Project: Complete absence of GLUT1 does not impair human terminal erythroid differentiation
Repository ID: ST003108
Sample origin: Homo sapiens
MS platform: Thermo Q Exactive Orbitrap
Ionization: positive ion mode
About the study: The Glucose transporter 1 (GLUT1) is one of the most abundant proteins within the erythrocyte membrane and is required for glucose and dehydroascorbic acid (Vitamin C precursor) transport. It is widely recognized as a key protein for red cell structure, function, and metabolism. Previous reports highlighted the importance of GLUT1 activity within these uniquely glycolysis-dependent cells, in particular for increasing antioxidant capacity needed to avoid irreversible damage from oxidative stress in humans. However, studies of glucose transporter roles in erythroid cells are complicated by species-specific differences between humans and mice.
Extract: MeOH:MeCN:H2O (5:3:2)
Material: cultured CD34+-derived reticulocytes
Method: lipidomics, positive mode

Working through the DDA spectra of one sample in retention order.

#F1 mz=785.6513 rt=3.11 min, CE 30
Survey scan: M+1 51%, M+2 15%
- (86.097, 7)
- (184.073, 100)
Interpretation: Level 3: SM 40:2;O2 | C45H89N2O6P | [M+H]+.
Peak assignments: 184.073 = C5H15NO4P+; 86.097 = C5H12N+

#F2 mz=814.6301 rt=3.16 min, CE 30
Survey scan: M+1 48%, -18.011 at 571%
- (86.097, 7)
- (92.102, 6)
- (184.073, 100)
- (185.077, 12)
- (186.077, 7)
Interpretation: Level 3: PC 38:2 | C46H88NO8P | [M+H]+.
Peak assignments: 184.073 = C5H15NO4P+; 86.097 = C5H12N+

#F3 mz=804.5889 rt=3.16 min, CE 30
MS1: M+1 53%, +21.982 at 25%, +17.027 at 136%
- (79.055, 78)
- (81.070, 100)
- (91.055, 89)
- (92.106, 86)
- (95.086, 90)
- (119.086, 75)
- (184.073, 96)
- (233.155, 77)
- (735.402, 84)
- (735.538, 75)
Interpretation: Tentative composition C47H83NO7P+. Confidence 0.61.
Peak assignments: 735.538 = C46H74NO4P+•; 233.155 = C15H21O2+; 119.086 = C9H11+; 95.086 = C7H11+; 91.055 = C7H7+; 81.070 = C6H9+; 79.055 = C6H7+

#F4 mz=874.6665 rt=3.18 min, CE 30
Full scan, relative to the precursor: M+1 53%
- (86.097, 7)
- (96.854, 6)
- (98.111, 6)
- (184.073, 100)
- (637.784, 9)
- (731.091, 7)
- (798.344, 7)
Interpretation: [M+H]+ of PC O-44:7, C52H92NO7P (rule-based lipid annotation).
Peak assignments: 184.073 = C5H15NO4P+; 86.097 = C5H12N+

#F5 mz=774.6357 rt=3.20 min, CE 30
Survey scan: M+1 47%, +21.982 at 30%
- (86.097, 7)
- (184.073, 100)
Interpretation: Level 3: PC O-36:1 | C44H88NO7P | [M+H]+. Sum composition; the individual chains are not resolved.
Peak assignments: 184.073 = C5H15NO4P+; 86.097 = C5H12N+

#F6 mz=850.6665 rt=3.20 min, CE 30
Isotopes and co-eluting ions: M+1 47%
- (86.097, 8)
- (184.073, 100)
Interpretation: Level 3: PC O-42:5 | C50H92NO7P | [M+H]+.
Peak assignments: 184.073 = C5H15NO4P+; 86.097 = C5H12N+

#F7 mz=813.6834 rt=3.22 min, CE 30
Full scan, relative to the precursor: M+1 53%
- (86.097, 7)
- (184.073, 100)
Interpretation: Lipid SM 42:2;O2 (C47H93N2O6P, [M+H]+); chains and positions are not fixed. Confidence 0.99.
Peak assignments: 184.073 = C5H15NO4P+; 86.097 = C5H12N+

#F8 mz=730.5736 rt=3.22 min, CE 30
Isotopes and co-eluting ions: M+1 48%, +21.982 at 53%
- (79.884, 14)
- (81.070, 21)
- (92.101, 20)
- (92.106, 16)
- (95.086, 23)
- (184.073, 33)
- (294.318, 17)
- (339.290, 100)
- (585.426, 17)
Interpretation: The ion is C41H81NO7P+. Confidence 1.00.
Peak assignments: 339.290 = C21H39O3+; 184.073 = C5H15NO4P+; 95.086 = C7H11+; 81.070 = C6H9+

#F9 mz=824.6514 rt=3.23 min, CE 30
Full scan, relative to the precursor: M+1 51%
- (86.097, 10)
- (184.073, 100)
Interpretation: Lipid: PC O-40:4 (C48H90NO7P, [M+H]+).
Peak assignments: 184.073 = C5H15NO4P+; 86.097 = C5H12N+

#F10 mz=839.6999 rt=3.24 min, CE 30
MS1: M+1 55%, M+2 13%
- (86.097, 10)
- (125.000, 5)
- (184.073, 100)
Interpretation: SM 44:3;O2, C49H95N2O6P, [M+H]+; sphingomyelin by its class-specific fragments.
Peak assignments: 184.073 = C5H15NO4P+; 125.000 = C2H6O4P+; 86.097 = C5H12N+

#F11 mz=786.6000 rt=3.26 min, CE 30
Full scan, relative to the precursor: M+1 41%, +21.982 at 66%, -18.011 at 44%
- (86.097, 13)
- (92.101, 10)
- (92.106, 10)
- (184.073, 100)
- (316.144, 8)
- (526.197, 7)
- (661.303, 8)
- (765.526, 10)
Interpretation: [M+H]+ of PC 36:2, C44H84NO8P (rule-based lipid annotation).
Peak assignments: 184.073 = C5H15NO4P+; 86.097 = C5H12N+

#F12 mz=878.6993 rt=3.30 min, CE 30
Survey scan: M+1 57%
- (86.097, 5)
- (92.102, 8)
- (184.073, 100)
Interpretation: Level 3: PC O-44:5 | C52H96NO7P | [M+H]+.
Peak assignments: 184.073 = C5H15NO4P+; 86.097 = C5H12N+

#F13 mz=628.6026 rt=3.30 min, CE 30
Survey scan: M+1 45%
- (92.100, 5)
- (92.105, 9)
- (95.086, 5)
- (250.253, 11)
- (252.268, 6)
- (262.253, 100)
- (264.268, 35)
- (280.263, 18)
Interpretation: ceramide; Cer 42:3;O2; C42H79NO3; [M+H-H2O]+.
Peak assignments: 95.086 = C7H11+

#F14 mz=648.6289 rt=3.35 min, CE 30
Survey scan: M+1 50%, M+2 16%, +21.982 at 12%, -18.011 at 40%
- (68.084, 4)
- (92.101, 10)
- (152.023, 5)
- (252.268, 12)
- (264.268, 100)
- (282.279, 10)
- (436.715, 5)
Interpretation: [M+H]+ of Cer 18:1;O2/24:1, C42H81NO3 (rule-based lipid annotation).

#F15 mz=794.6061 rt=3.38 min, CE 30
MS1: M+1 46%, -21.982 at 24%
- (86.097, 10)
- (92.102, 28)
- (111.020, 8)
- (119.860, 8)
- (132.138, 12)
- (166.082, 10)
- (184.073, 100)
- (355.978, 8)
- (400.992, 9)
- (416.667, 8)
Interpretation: ether phosphatidylcholine; PC O-38:5; C46H84NO7P; [M+H]+.
Peak assignments: 184.073 = C9H12O4+•; 132.138 = C7H18NO+; 111.020 = C2H8O3P+; 86.097 = C5H12N+

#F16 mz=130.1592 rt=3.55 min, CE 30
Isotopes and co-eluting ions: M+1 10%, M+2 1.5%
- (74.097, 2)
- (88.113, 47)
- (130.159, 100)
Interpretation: The ion is C8H20N+. Confidence 1.00.
Peak assignments: 130.159 = precursor; 88.113 = C5H14N+ (loss of C3H6); 74.097 = C4H12N+ (loss of C4H8)

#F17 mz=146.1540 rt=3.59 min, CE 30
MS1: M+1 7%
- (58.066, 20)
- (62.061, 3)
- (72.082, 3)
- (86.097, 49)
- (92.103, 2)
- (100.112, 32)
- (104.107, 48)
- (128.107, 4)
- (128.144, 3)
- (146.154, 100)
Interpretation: Ion C8H20NO+, likely [M+H]+ of C8H19NO; structure open. Class: Organonitrogen compounds. Confidence 0.90.
Candidates for C8H19NO [M+H]+, with the chance of each: N-ethyl-N-propylpropan-1-amine oxide, CCC[N+]([O-])(CC)CCC 0.31; CCCC[N+](C)([O-])CCC (in silico) 0.06; not listed 0.63
Peak assignments: 146.154 = precursor; 128.144 = C8H18N+ (loss of H2O); 104.107 = C5H14NO+ (loss of C3H6); 100.112 = C6H14N+ (loss of C2H6O); 86.097 = C5H12N+ (loss of C3H8O); 72.082 = C4H10N+ (loss of C4H10O); 62.061 = C2H8NO+ (loss of C6H12); 58.066 = C3H8N+ (loss of C5H12O)

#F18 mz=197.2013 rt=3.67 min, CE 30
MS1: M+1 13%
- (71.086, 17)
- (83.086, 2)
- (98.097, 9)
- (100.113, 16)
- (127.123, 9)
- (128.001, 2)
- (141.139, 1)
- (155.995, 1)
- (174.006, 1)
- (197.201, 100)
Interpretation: The ion is C12H25N2+. Confidence 0.99.
Peak assignments: 197.201 = precursor; 141.139 = C8H17N2+ (loss of C4H8); 127.123 = C7H15N2+ (loss of C5H10); 100.113 = C6H14N+ (loss of C6H11N); 98.097 = C6H12N+ (loss of C6H13N); 83.086 = C6H11+; 71.086 = C5H11+

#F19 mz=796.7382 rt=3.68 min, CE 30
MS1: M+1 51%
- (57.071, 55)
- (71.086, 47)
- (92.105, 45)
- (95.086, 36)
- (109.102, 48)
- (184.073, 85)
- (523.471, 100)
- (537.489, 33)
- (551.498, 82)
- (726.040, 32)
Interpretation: [M+NH4]+ of TG 46:0, C49H94O6 (rule-based lipid annotation).
Peak assignments: 537.489 = C34H65O4+; 109.102 = C8H13+; 95.086 = C7H11+; 71.086 = C5H11+; 57.071 = C4H9+

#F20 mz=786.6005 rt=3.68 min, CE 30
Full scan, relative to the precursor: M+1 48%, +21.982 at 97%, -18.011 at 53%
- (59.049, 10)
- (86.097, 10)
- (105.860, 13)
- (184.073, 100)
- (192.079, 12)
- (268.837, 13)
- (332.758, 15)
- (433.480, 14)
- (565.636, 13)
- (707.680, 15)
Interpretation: Lipid: PC 36:2 (C44H84NO8P, [M+H]+).
Peak assignments: 433.480 = C31H61+; 192.079 = C7H15NO3P+; 184.073 = C5H15NO4P+; 86.097 = C5H12N+; 59.049 = C3H7O+

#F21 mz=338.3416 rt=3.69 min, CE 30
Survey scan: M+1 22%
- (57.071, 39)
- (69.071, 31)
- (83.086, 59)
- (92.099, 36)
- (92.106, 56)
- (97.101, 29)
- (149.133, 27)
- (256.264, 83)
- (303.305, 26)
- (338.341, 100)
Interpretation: The ion is C22H44NO+. Confidence 0.98.
Candidates for C22H43NO [M+H]+, with the chance of each: N-cyclohexylhexadecanamide, CCCCCCCCCCCCCCCC(=O)NC1CCCCC1 0.10; not listed 0.90
Peak assignments: 338.341 = precursor; 303.305 = C22H39+ (loss of H2O + NH3); 256.264 = C16H34NO+ (loss of C6H10); 149.133 = C11H17+; 97.101 = C7H13+; 83.086 = C6H11+; 69.071 = C5H9+; 57.071 = C4H9+

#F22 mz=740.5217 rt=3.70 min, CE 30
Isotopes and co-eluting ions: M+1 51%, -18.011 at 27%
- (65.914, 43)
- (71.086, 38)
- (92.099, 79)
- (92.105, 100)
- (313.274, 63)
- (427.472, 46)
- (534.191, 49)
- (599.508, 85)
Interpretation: Level 3: PE 36:4 | C41H74NO8P | [M+H]+.
Peak assignments: 599.508 = C39H67O4+; 313.274 = C19H37O3+; 71.086 = C5H11+

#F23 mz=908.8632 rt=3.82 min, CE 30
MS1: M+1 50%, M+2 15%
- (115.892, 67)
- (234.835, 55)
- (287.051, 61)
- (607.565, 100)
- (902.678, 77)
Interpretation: Lipid: TG 54:0 (C57H110O6, [M+NH4]+). Sum composition; the individual chains are not resolved.

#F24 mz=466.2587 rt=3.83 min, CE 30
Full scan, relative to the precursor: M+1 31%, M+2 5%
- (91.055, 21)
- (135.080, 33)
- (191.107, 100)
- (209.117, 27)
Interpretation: Ion C28H36NO5+, likely [M+NH4]+ of C28H32O5; structure open. Confidence 0.93.
Candidates for C28H32O5 [M+NH4]+, with the chance of each: CC(C)(c1ccc(OCC(O)COCc2ccccc2)cc1)c1ccc(OCC2CO2)cc1 (in silico) 0.19; not listed 0.81
Peak assignments: 209.117 = C12H17O3+; 191.107 = C12H15O2+; 135.080 = C9H11O+; 91.055 = C7H7+

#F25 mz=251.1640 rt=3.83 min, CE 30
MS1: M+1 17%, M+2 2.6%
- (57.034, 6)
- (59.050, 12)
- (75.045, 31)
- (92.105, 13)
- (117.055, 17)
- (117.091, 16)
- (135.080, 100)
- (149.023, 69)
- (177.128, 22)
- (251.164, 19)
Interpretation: The ion is C15H23O3+. May be an in-source fragment. Confidence 0.99.
Peak assignments: 251.164 = precursor; 177.128 = C12H17O+ (loss of C3H6O2); 135.080 = C9H11O+; 117.091 = C6H13O2+; 117.055 = C5H9O3+; 75.045 = C3H7O2+; 59.050 = C3H7O+; 57.034 = C3H5O+

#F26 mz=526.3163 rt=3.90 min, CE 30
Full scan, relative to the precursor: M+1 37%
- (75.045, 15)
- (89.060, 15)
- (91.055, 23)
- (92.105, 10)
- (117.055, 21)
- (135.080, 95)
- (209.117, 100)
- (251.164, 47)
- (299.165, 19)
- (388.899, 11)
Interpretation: Ion C31H44NO6+, likely [M+NH4]+ of C31H40O6; structure open. Class: Benzene and substituted derivatives. Confidence 0.91.
Candidates for C31H40O6 [M+NH4]+, with the chance of each: CC(C)OCC(O)COc1ccc(C(C)(C)c2ccc(OCC(O)COCc3ccccc3)cc2)cc1 (in silico) 0.21; not listed 0.79
Peak assignments: 299.165 = C19H23O3+; 209.117 = C12H17O3+; 135.080 = C9H11O+; 117.055 = C5H9O3+; 91.055 = C7H7+; 75.045 = C3H7O2+

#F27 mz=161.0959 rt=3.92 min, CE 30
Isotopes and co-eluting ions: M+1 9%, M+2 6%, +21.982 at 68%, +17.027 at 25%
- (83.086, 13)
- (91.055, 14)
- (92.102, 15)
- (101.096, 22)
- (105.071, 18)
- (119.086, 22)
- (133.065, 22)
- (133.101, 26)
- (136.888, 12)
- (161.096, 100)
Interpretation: The ion is C11H13O+. Confidence 1.00.
Peak assignments: 161.096 = precursor; 133.101 = C10H13+ (loss of CO); 133.065 = C9H9O+ (loss of C2H4); 119.086 = C9H11+ (loss of C2H2O); 105.071 = C8H9+ (loss of C3H4O); 91.055 = C7H7+ (loss of C4H6O)

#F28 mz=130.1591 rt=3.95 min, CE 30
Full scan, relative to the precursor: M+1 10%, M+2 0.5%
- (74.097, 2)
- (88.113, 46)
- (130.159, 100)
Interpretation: The ion is C8H20N+. Confidence 1.00.
Peak assignments: 130.159 = precursor; 88.113 = C5H14N+ (loss of C3H6); 74.097 = C4H12N+ (loss of C4H8)

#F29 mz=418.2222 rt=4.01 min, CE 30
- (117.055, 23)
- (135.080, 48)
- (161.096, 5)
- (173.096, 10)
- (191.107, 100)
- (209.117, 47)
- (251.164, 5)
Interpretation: Ion C23H32NO6+, likely [M+NH4]+ of C23H28O6; structure open. Confidence 0.99.
Candidates for C23H28O6 [M+NH4]+, with the chance of each: CC(=O)OCC(O)COc1ccc(C(C)(C)c2ccc(OCC3CO3)cc2)cc1 0.48; CC(=O)OC(CO)COc1ccc(C(C)(C)c2ccc(OCC3CO3)cc2)cc1 (in silico) 0.05; not listed 0.47
Peak assignments: 209.117 = C12H17O3+; 191.107 = C12H15O2+; 173.096 = C12H13O+; 161.096 = C11H13O+; 135.080 = C9H11O+; 117.055 = C5H9O3+

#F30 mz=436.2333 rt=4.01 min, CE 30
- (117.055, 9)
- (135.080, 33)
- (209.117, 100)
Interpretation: Ion C23H34NO7+, likely [M+NH4]+ of C23H30O7; structure open. Class: Benzene and substituted derivatives. Confidence 0.96.
Candidates for C23H30O7 [M+NH4]+, with the chance of each: CC(=O)OCC(O)COc1ccc(C(C)(C)c2ccc(OCC(O)CO)cc2)cc1 (in silico) 0.20; CC(=O)OC(CO)COc1ccc(C(C)(C)c2ccc(OCC(O)CO)cc2)cc1 (in silico) 0.04; not listed 0.76
Peak assignments: 209.117 = C12H17O3+; 135.080 = C9H11O+; 117.055 = C5H9O3+
